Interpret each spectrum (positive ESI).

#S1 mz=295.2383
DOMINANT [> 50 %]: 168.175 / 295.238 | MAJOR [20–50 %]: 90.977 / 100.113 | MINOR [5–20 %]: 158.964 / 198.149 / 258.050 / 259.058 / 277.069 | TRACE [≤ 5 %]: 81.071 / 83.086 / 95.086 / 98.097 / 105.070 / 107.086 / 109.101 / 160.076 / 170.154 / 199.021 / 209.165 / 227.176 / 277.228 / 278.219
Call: Ion formula C17H31N2O2+; adduct and structure open. Elutes at 6.8 min.
Peaks: 95.086 C7H11+ | 100.113 C6H14N+ (loss of C11H17NO2) | 168.175 C11H22N+ (loss of C6H9NO2) | 198.149 C11H20NO2+ (loss of C6H11N) | 227.176 C12H23N2O2+ (loss of C5H8) | 277.228 C17H29N2O+ (loss of H2O) | 295.238 precursor

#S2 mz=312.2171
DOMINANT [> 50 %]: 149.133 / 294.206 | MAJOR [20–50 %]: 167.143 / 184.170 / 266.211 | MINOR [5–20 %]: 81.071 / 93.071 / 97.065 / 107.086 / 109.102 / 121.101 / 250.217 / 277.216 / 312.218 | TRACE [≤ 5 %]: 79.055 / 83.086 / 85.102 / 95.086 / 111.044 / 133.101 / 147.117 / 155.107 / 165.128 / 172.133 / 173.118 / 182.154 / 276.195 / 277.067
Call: Ion formula C17H30NO4+; adduct and structure open. Elutes at 6.8 min.
Peaks: 79.055 C6H7+ | 81.071 C6H9+ | 83.086 C6H11+ | 93.071 C7H9+ | 95.086 C7H11+ | 97.065 C6H9O+ | 107.086 C8H11+ | 109.102 C8H13+ | 121.101 C9H13+ (loss of C8H17NO4) | 149.133 C11H17+ (loss of C6H13NO4) | 167.143 C11H19O+ (loss of C6H11NO3) | 172.133 C9H18NO2+ (loss of C8H12O2) | 173.118 C9H17O3+ (loss of C8H13NO) | 184.170 C11H22NO+ (loss of C6H8O3) | 250.217 C16H28NO+ (loss of CH2O3) | 266.211 C16H28NO2+ (loss of CH2O2) | 294.206 C17H28NO3+ (loss of H2O) | 312.218 precursor

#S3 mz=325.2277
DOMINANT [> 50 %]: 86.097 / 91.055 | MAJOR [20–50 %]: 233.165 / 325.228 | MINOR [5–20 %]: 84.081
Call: [M]+, C21H29N2O, CC[N+](CC)(CC(=O)Nc1c(C)cccc1C)Cc1ccccc1, Denatonium [level 2]. (Organic acids and derivatives / Carboxylic acids and derivatives). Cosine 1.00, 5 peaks. Elutes at 6.8 min.
Peaks: 84.081 C5H10N+ | 86.097 C5H12N+ | 91.055 C7H7+ benzyl/tropylium | 233.165 C14H21N2O+ (loss of C7H8) | 325.228 precursor

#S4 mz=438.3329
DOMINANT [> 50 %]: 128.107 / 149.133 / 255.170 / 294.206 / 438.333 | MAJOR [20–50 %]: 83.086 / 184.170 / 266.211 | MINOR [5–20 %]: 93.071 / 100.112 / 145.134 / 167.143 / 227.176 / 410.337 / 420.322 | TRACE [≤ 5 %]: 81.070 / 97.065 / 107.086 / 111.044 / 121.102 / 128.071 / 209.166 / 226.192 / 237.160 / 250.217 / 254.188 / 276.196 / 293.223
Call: Ion formula C24H44N3O4+; adduct and structure open. Elutes at 6.8 min.
Peaks: 81.070 C6H9+ | 83.086 C6H11+ | 93.071 C7H9+ | 97.065 C6H9O+ | 100.112 C6H14N+ | 107.086 C8H11+ | 121.102 C9H13+ | 128.107 C7H14NO+ | 145.134 C7H17N2O+ | 149.133 C11H17+ | 167.143 C11H19O+ | 184.170 C11H22NO+ | 209.166 C12H21N2O+ | 227.176 C12H23N2O2+ | 237.160 C13H21N2O2+ | 250.217 C16H28NO+ (loss of C8H16N2O3) | 254.188 C13H24N3O2+ (loss of C11H20O2) | 255.170 C13H23N2O3+ (loss of C11H21NO) | 266.211 C16H28NO2+ (loss of C8H16N2O2) | 276.196 C17H26NO2+ (loss of C7H18N2O2) | 293.223 C17H29N2O2+ (loss of C7H15NO2) | 294.206 C17H28NO3+ (loss of C7H16N2O) | 420.322 C24H42N3O3+ (loss of H2O) | 438.333 precursor

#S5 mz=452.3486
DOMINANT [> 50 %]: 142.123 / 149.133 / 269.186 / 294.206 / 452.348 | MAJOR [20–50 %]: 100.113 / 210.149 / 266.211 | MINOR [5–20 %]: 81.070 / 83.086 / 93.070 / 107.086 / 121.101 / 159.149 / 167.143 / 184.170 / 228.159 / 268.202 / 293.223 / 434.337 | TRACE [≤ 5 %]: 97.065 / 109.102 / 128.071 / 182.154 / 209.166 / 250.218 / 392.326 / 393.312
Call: Tentative composition C25H46N3O4+. Elutes at 6.9 min.
Peaks: 81.070 C6H9+ | 83.086 C6H11+ | 93.070 C7H9+ | 97.065 C6H9O+ | 100.113 C6H14N+ | 107.086 C8H11+ | 121.101 C9H13+ | 142.123 C8H16NO+ | 149.133 C11H17+ | 159.149 C8H19N2O+ | 167.143 C11H19O+ | 182.154 C11H20NO+ | 184.170 C11H22NO+ | 209.166 C12H21N2O+ | 210.149 C12H20NO2+ | 228.159 C12H22NO3+ | 268.202 C14H26N3O2+ (loss of C11H20O2) | 269.186 C14H25N2O3+ (loss of C11H21NO) | 293.223 C17H29N2O2+ (loss of C8H17NO2) | 294.206 C17H28NO3+ (loss of C8H18N2O) | 452.348 precursor

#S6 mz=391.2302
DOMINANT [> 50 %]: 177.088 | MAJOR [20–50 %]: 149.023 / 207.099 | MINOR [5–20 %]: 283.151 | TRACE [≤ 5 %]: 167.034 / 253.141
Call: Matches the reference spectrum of Hexa(methoxymethyl)melamine. Formula C15H30N6O6, ion [M+H]+, structure COCN(COC)c1nc(N(COC)COC)nc(N(COC)COC)n1. Belongs to Organic nitrogen compounds > Organonitrogen compounds. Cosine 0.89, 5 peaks. Elutes at 6.9 min.
Peaks: 253.141 C9H21N2O6+ (loss of C6H10N4)

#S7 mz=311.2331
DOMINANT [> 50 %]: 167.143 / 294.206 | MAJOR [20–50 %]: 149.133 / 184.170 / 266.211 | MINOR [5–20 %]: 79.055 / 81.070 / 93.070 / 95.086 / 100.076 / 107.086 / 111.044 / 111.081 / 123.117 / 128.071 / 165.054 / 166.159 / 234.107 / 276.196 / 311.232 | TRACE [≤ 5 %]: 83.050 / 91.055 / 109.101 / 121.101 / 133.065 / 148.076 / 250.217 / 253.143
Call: Tentative composition C17H31N2O3+. Elutes at 6.9 min.
Peaks: 79.055 C6H7+ | 81.070 C6H9+ | 93.070 C7H9+ | 95.086 C7H11+ | 100.076 C5H10NO+ | 107.086 C8H11+ | 109.101 C8H13+ | 111.044 C6H7O2+ | 111.081 C7H11O+ | 123.117 C9H15+ (loss of C8H16N2O3) | 128.071 C6H10NO2+ (loss of C11H21NO) | 149.133 C11H17+ (loss of C6H14N2O3) | 165.054 C9H9O3+ (loss of C8H22N2) | 166.159 C11H20N+ (loss of C6H11NO3) | 167.143 C11H19O+ (loss of C6H12N2O2) | 184.170 C11H22NO+ (loss of C6H9NO2) | 266.211 C16H28NO2+ (loss of CH3NO) | 276.196 C17H26NO2+ (loss of H2O + NH3) | 294.206 C17H28NO3+ (loss of NH3) | 311.232 precursor

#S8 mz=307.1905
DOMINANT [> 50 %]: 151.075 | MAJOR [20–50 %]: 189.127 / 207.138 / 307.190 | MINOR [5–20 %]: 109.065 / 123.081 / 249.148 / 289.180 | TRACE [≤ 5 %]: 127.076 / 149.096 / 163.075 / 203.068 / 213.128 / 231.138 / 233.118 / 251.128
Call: Ion formula C18H27O4+; adduct and structure open. Elutes at 7.0 min.
Peaks: 109.065 C7H9O+ (loss of C11H18O3) | 123.081 C8H11O+ (loss of C10H16O3) | 151.075 C9H11O2+ (loss of C9H16O2) | 189.127 C13H17O+ (loss of C5H10O3) | 207.138 C13H19O2+ (loss of C5H8O2) | 249.148 C15H21O3+ (loss of C3H6O) | 289.180 C18H25O3+ (loss of H2O) | 307.190 precursor

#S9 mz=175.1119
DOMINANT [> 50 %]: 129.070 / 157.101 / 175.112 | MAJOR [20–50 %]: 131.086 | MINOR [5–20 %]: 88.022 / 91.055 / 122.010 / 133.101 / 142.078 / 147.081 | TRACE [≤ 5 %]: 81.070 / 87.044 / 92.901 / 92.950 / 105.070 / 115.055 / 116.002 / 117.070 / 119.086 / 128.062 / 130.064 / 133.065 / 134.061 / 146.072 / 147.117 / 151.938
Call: Ion formula C12H15O+; adduct and structure open. Elutes at 7.0 min.
Peaks: 91.055 C7H7+ (loss of C5H8O) | 105.070 C8H9+ (loss of C4H6O) | 119.086 C9H11+ (loss of C3H4O) | 129.070 C10H9+ (loss of C2H6O) | 131.086 C10H11+ (loss of C2H4O) | 133.065 C9H9O+ (loss of C3H6) | 133.101 C10H13+ (loss of C2H2O) | 142.078 C11H10+• | 147.081 C10H11O+ (loss of C2H4) | 157.101 C12H13+ (loss of H2O) | 175.112 precursor

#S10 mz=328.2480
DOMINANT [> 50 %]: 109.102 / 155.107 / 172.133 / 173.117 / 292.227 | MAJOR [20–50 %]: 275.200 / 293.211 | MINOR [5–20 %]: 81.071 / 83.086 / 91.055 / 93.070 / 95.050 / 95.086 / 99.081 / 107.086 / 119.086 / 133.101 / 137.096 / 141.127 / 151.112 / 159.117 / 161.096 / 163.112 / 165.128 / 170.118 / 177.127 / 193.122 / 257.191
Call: Ion formula C18H34NO4+; adduct and structure open. Elutes at 7.1 min.
Peaks: 81.071 C6H9+ | 83.086 C6H11+ | 91.055 C7H7+ | 93.070 C7H9+ | 95.050 C6H7O+ | 95.086 C7H11+ | 99.081 C6H11O+ | 107.086 C8H11+ | 109.102 C8H13+ | 119.086 C9H11+ | 133.101 C10H13+ (loss of C8H21NO4) | 137.096 C9H13O+ (loss of C9H21NO3) | 141.127 C9H17O+ (loss of C9H17NO3) | 151.112 C10H15O+ (loss of C8H19NO3) | 155.107 C9H15O2+ (loss of C9H19NO2) | 159.117 C12H15+ (loss of C6H19NO4) | 161.096 C11H13O+ (loss of C7H21NO3) | 163.112 C11H15O+ (loss of C7H19NO3) | 165.128 C11H17O+ (loss of C7H17NO3) | 170.118 C9H16NO2+ (loss of C9H18O2) | 172.133 C9H18NO2+ (loss of C9H16O2) | 173.117 C9H17O3+ (loss of C9H17NO) | 177.127 C12H17O+ (loss of C6H17NO3) | 257.191 C18H25O+ (loss of H9NO3) | 275.200 C18H27O2+ (loss of 2 H2O + NH3) | 292.227 C18H30NO2+ (loss of 2 H2O) | 293.211 C18H29O3+ (loss of H2O + NH3)

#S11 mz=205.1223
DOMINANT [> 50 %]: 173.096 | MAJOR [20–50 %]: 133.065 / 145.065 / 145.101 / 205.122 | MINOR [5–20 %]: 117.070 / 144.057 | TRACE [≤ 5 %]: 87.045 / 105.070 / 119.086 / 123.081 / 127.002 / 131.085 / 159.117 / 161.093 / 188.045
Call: Ion formula C13H17O2+; adduct and structure open. Elutes at 7.1 min.
Peaks: 117.070 C9H9+ (loss of C4H8O2) | 133.065 C9H9O+ (loss of C4H8O) | 145.065 C10H9O+ (loss of C3H8O) | 145.101 C11H13+ (loss of C2H4O2) | 173.096 C12H13O+ (loss of CH4O) | 205.122 precursor

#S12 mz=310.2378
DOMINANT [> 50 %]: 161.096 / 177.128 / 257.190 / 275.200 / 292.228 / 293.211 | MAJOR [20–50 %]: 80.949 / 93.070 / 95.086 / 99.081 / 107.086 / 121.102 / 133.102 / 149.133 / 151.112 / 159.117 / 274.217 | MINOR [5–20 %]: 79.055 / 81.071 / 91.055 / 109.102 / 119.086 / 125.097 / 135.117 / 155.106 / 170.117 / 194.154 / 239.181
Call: Ion formula C18H32NO3+; adduct and structure open. Elutes at 7.2 min.
Peaks: 79.055 C6H7+ | 81.071 C6H9+ | 91.055 C7H7+ | 93.070 C7H9+ | 95.086 C7H11+ | 99.081 C6H11O+ | 107.086 C8H11+ | 109.102 C8H13+ | 119.086 C9H11+ (loss of C9H21NO3) | 121.102 C9H13+ (loss of C9H19NO3) | 125.097 C8H13O+ (loss of C10H19NO2) | 133.102 C10H13+ (loss of C8H19NO3) | 135.117 C10H15+ (loss of C8H17NO3) | 149.133 C11H17+ (loss of C7H15NO3) | 151.112 C10H15O+ (loss of C8H17NO2) | 155.106 C9H15O2+ (loss of C9H17NO) | 159.117 C12H15+ (loss of C6H17NO3) | 161.096 C11H13O+ (loss of C7H19NO2) | 170.117 C9H16NO2+ (loss of C9H16O) | 177.128 C12H17O+ (loss of C6H15NO2) | 194.154 C12H20NO+ (loss of C6H12O2) | 257.190 C18H25O+ (loss of 2 H2O + NH3) | 274.217 C18H28NO+ (loss of 2 H2O) | 292.228 C18H30NO2+ (loss of H2O) | 293.211 C18H29O3+ (loss of NH3)

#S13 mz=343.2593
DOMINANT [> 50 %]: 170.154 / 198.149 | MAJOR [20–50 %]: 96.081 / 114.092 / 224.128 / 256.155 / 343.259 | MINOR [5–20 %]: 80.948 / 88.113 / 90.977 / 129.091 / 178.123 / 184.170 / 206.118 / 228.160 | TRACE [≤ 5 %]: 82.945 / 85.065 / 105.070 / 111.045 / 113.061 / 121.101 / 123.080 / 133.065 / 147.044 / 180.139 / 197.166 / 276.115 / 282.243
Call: C18H35N2O4+; most likely C18H34N2O4 as [M+H]+. No structure assigned. Elutes at 7.2 min.
Peaks: 88.113 C5H14N+ | 96.081 C6H10N+ | 114.092 C6H12NO+ | 129.091 C7H13O2+ | 133.065 C9H9O+ | 147.044 C9H7O2+ (loss of C9H28N2O2) | 170.154 C10H20NO+ (loss of C8H15NO3) | 178.123 C11H16NO+ (loss of C7H19NO3) | 184.170 C11H22NO+ (loss of C7H13NO3) | 198.149 C11H20NO2+ (loss of C7H15NO2) | 228.160 C12H22NO3+ (loss of C6H13NO) | 256.155 C13H22NO4+ (loss of C5H13N) | 282.243 C17H32NO2+ (loss of CH3NO2) | 343.259 precursor
Candidates for C18H34N2O4 [M+H]+, with the chance of each: CCCCCNC(=O)CCCCC(=O)NCCCCCC(=O)OC (in silico), p=18% | none of these, p=82%

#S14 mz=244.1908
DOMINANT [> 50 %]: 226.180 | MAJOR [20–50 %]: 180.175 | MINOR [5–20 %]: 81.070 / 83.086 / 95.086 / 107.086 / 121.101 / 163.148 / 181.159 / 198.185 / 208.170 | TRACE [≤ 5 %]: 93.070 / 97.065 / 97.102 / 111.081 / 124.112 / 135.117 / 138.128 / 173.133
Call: C13H26NO3+; most likely C13H25NO3 as [M+H]+. No structure assigned. Class: Fatty Acyls. Elutes at 7.3 min.
Peaks: 81.070 C6H9+ (loss of C7H17NO3) | 83.086 C6H11+ (loss of C7H15NO3) | 95.086 C7H11+ (loss of C6H15NO3) | 97.102 C7H13+ (loss of C6H13NO3) | 107.086 C8H11+ (loss of C5H15NO3) | 121.101 C9H13+ (loss of C4H13NO3) | 163.148 C12H19+ (loss of CH7NO3) | 173.133 C13H17+ (loss of H9NO3) | 180.175 C12H22N+ (loss of CH2O2 + H2O) | 181.159 C12H21O+ (loss of CH5NO2) | 198.185 C12H24NO+ (loss of CH2O2) | 208.170 C13H22NO+ (loss of 2 H2O) | 226.180 C13H24NO2+ (loss of H2O)
Candidates for C13H25NO3 [M+H]+, with the chance of each: 13-amino-13-oxotridecanoic acid, NC(=O)CCCCCCCCCCCC(=O)O (in silico), p=21% | none of these, p=79%

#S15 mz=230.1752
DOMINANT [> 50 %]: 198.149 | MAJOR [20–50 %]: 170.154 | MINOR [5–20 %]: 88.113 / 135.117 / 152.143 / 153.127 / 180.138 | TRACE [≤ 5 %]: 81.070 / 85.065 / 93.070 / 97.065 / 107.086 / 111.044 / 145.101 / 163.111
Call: C12H24NO3+; most likely C12H23NO3 as [M+H]+. No structure assigned. Class: Fatty Acyls. Elutes at 7.3 min.
Peaks: 88.113 C5H14N+ (loss of C7H10O3) | 97.065 C6H9O+ (loss of C6H15NO2) | 107.086 C8H11+ (loss of C4H13NO3) | 135.117 C10H15+ (loss of C2H9NO3) | 152.143 C10H18N+ (loss of C2H6O3) | 153.127 C10H17O+ (loss of C2H7NO2) | 170.154 C10H20NO+ (loss of C2H4O2) | 180.138 C11H18NO+ (loss of CH6O2) | 198.149 C11H20NO2+ (loss of CH4O)

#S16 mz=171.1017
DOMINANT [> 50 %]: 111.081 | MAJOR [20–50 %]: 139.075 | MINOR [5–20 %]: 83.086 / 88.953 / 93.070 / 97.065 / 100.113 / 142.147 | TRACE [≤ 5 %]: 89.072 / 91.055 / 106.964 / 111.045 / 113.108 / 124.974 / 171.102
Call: Ion formula C9H15O3+; adduct and structure open. Elutes at 7.4 min.
Peaks: 83.086 C6H11+ (loss of C3H4O3) | 93.070 C7H9+ (loss of C2H6O3) | 97.065 C6H9O+ (loss of C3H6O2) | 111.081 C7H11O+ (loss of C2H4O2) | 139.075 C8H11O2+ (loss of CH4O) | 171.102 precursor

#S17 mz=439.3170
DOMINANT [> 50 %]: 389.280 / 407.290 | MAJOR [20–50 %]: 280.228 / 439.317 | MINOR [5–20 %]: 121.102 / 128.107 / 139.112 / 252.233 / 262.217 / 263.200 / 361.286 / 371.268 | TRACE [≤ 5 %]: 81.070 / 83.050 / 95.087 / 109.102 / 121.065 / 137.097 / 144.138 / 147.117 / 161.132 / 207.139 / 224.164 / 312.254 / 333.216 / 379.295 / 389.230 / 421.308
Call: C24H43N2O5+; most likely C24H42N2O5 as [M+H]+. No structure assigned. Elutes at 7.5 min.
Peaks: 121.102 C9H13+ | 128.107 C7H14NO+ | 139.112 C9H15O+ | 207.139 C13H19O2+ | 252.233 C16H30NO+ (loss of C8H13NO4) | 262.217 C17H28NO+ (loss of C7H15NO4) | 263.200 C17H27O2+ (loss of C7H16N2O3) | 280.228 C17H30NO2+ (loss of C7H13NO3) | 361.286 C22H37N2O2+ (loss of C2H6O3) | 389.280 C23H37N2O3+ (loss of CH6O2) | 407.290 C23H39N2O4+ (loss of CH4O) | 421.308 C24H41N2O4+ (loss of H2O) | 439.317 precursor

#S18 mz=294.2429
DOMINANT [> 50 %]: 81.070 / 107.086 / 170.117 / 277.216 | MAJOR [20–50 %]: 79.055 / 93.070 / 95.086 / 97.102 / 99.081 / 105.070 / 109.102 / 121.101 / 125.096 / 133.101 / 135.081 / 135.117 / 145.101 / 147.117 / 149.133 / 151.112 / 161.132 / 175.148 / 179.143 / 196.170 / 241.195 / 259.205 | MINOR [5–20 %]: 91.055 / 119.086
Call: Ion formula C18H32NO2+; adduct and structure open. Elutes at 7.6 min.
Peaks: 79.055 C6H7+ | 81.070 C6H9+ | 91.055 C7H7+ | 93.070 C7H9+ | 95.086 C7H11+ (loss of C11H21NO2) | 97.102 C7H13+ (loss of C11H19NO2) | 99.081 C6H11O+ (loss of C12H21NO) | 105.070 C8H9+ (loss of C10H23NO2) | 107.086 C8H11+ (loss of C10H21NO2) | 109.102 C8H13+ (loss of C10H19NO2) | 119.086 C9H11+ (loss of C9H21NO2) | 121.101 C9H13+ (loss of C9H19NO2) | 125.096 C8H13O+ (loss of C10H19NO) | 133.101 C10H13+ (loss of C8H19NO2) | 135.081 C9H11O+ (loss of C9H21NO) | 135.117 C10H15+ (loss of C8H17NO2) | 145.101 C11H13+ (loss of C7H19NO2) | 147.117 C11H15+ (loss of C7H17NO2) | 149.133 C11H17+ (loss of C7H15NO2) | 151.112 C10H15O+ (loss of C8H17NO) | 161.132 C12H17+ (loss of C6H15NO2) | 170.117 C9H16NO2+ (loss of C9H16) | 175.148 C13H19+ (loss of C5H13NO2) | 179.143 C12H19O+ (loss of C6H13NO) | 196.170 C12H22NO+ (loss of C6H10O) | 241.195 C18H25+ (loss of 2 H2O + NH3) | 259.205 C18H27O+ (loss of H2O + NH3) | 277.216 C18H29O2+ (loss of NH3)

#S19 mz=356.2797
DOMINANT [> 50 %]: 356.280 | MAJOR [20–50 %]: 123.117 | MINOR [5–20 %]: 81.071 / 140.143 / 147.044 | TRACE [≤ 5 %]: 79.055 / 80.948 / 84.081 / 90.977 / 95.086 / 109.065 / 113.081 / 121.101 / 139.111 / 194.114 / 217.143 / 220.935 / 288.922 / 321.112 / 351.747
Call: C20H38NO4+; most likely C20H37NO4 as [M+H]+. No structure assigned. Class: Fatty Acyls. Elutes at 7.6 min.
Peaks: 79.055 C6H7+ | 81.071 C6H9+ | 84.081 C5H10N+ | 95.086 C7H11+ | 121.101 C9H13+ | 123.117 C9H15+ | 139.111 C9H15O+ | 140.143 C9H18N+ | 147.044 C9H7O2+ | 217.143 C11H21O4+ (loss of C9H17N) | 356.280 precursor
Candidates for C20H37NO4 [M+H]+, with the chance of each: COC(=O)CCCCCCCCC(=O)OC1CC(C)(C)NC(C)(C)C1 (in silico), p=20% | none of these, p=80%

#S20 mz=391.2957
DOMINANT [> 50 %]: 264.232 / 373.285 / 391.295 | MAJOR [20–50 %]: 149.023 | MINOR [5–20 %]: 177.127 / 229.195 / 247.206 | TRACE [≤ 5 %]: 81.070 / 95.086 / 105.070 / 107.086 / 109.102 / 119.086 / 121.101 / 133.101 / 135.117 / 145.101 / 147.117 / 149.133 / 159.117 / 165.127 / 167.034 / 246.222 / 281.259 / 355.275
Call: Ion formula C23H39N2O3+; adduct and structure open. Elutes at 7.6 min.
Peaks: 81.070 C6H9+ | 149.023 C8H5O3+ | 159.117 C12H15+ | 177.127 C12H17O+ | 229.195 C17H25+ (loss of C6H14N2O3) | 246.222 C17H28N+ (loss of C6H11NO3) | 247.206 C17H27O+ (loss of C6H12N2O2) | 264.232 C17H30NO+ (loss of C6H9NO2) | 355.275 C23H35N2O+ (loss of 2 H2O) | 373.285 C23H37N2O2+ (loss of H2O) | 391.295 precursor

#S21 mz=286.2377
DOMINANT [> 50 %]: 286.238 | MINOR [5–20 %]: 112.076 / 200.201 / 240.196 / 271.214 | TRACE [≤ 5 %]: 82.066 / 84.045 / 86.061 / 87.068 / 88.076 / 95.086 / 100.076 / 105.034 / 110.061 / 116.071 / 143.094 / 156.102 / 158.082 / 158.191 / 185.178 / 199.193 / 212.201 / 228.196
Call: Tentative composition C16H32NO3+. Elutes at 7.7 min.
Peaks: 82.066 C5H8N+ | 84.045 C4H6NO+ | 86.061 C4H8NO+ | 88.076 C4H10NO+ (loss of C12H22O2) | 100.076 C5H10NO+ (loss of C11H22O2) | 112.076 C6H10NO+ (loss of C10H22O2) | 158.082 C7H12NO3+ (loss of C9H20) | 200.201 C12H26NO+ (loss of C4H6O2) | 212.201 C13H26NO+ (loss of C3H6O2) | 228.196 C13H26NO2+ (loss of C3H6O) | 240.196 C14H26NO2+ (loss of C2H6O) | 286.238 precursor

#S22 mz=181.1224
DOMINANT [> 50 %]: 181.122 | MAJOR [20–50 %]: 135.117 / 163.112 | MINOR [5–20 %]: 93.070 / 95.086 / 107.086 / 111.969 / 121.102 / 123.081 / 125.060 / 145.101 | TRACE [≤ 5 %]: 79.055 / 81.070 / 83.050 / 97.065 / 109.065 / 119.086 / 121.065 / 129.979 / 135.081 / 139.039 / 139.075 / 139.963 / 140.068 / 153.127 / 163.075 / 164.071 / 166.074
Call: [M+H]+ of C11H16O2. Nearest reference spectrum Dihydroactinidiolide, CC1(C)CCCC2(C)OC(=O)C=C12; the fit is partial, so an isomer is as likely. Compound class: Benzofurans. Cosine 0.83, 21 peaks. Elutes at 7.7 min.
Peaks: 79.055 C6H7+ (loss of C5H10O2) | 81.070 C6H9+ (loss of C5H8O2) | 93.070 C7H9+ (loss of C4H8O2) | 95.086 C7H11+ (loss of C4H6O2) | 97.065 C6H9O+ (loss of C5H8O) | 107.086 C8H11+ (loss of C3H6O2) | 119.086 C9H11+ (loss of C2H6O2) | 121.065 C8H9O+ (loss of C3H8O) | 121.102 C9H13+ (loss of C2H4O2) | 123.081 C8H11O+ (loss of C3H6O) | 125.060 C7H9O2+ (loss of C4H8) | 135.117 C10H15+ (loss of CH2O2) | 139.075 C8H11O2+ (loss of C3H6) | 145.101 C11H13+ (loss of 2 H2O) | 153.127 C10H17O+ (loss of CO) | 163.112 C11H15O+ (loss of H2O) | 181.122 precursor

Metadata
Source given for the study: environmental samples
MS platform: Q Exactive
Preparation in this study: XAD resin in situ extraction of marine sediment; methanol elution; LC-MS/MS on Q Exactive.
This injection: extract: XAD resin in situ extraction; material: marine sediment
Study: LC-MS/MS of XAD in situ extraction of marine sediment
